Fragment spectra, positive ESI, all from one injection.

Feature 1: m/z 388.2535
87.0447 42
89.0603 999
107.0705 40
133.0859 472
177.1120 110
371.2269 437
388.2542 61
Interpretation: Octaethylene glycol, OCCOCCOCCOCCOCCOCCOCCOCCO; C16H34O9, [M+NH4]+. No standard was run. It comes off at 509 s.
Peak assignments: m/z 388.2542 C16H38NO9+ precursor | m/z 177.1120 C8H17O4+ | m/z 133.0859 C6H13O3+ | m/z 107.0705 C4H11O3+ | m/z 89.0603 C4H9O2+ | m/z 87.0447 C4H7O2+
Structure candidates for C16H34O9 [M+NH4]+, most likely first: Octaethylene glycol, OCCOCCOCCOCCOCCOCCOCCOCCO (0.92) | other (0.08)

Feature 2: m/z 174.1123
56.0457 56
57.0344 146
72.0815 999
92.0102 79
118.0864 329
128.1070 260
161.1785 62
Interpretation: Ion C8H16NO3+, likely [M+H]+ of C8H15NO3; structure open. Class: Carboxylic acids and derivatives. It comes off at 510 s.
Peak assignments: m/z 128.1070 C7H14NO+ | m/z 118.0864 C5H12NO2+ | m/z 72.0815 C4H10N+ | m/z 57.0344 C3H5O+

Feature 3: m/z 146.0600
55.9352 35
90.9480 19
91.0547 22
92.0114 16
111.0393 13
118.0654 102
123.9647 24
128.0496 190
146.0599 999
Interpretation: The ion is C9H8NO+. It comes off at 522 s.
Peak assignments: m/z 146.0599 C9H8NO+ precursor | m/z 128.0496 C9H6N+ | m/z 118.0654 C8H8N+ | m/z 91.0547 C7H7+

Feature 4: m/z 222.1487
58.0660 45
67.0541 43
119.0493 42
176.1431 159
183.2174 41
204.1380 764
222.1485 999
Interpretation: The ion is C13H20NO2+. It comes off at 529 s.
Peak assignments: m/z 222.1485 C13H20NO2+ precursor | m/z 204.1380 C13H18NO+ | m/z 176.1431 C12H18N+ | m/z 119.0493 C8H7O+ | m/z 67.0541 C5H7+ | m/z 58.0660 C3H8N+

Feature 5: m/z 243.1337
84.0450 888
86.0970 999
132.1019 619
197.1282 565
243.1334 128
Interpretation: The ion is C11H19N2O4+. Class: Carboxylic acids and derivatives. It comes off at 531 s.
Peak assignments: m/z 243.1334 C11H19N2O4+ precursor | m/z 197.1282 C10H17N2O2+ | m/z 132.1019 C6H14NO2+ | m/z 86.0970 C5H12N+ | m/z 84.0450 C4H6NO+

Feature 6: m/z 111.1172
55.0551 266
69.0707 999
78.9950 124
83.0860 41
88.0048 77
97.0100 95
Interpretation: The ion is C8H15+. It comes off at 542 s.
Peak assignments: m/z 83.0860 C6H11+ | m/z 69.0707 C5H9+ | m/z 55.0551 C4H7+

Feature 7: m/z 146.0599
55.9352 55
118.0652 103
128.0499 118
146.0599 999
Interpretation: The ion is C9H8NO+. It comes off at 560 s.
Peak assignments: m/z 146.0599 C9H8NO+ precursor | m/z 128.0499 C9H6N+ | m/z 118.0652 C8H8N+

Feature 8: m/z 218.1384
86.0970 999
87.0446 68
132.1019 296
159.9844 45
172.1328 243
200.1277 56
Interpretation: The ion is C10H20NO4+. Class: Carboxylic acids and derivatives. It comes off at 562 s.
Peak assignments: m/z 172.1328 C9H18NO2+ | m/z 132.1019 C6H14NO2+ | m/z 87.0446 C4H7O2+ | m/z 86.0970 C5H12N+

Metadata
Instrument: Q Exactive
Run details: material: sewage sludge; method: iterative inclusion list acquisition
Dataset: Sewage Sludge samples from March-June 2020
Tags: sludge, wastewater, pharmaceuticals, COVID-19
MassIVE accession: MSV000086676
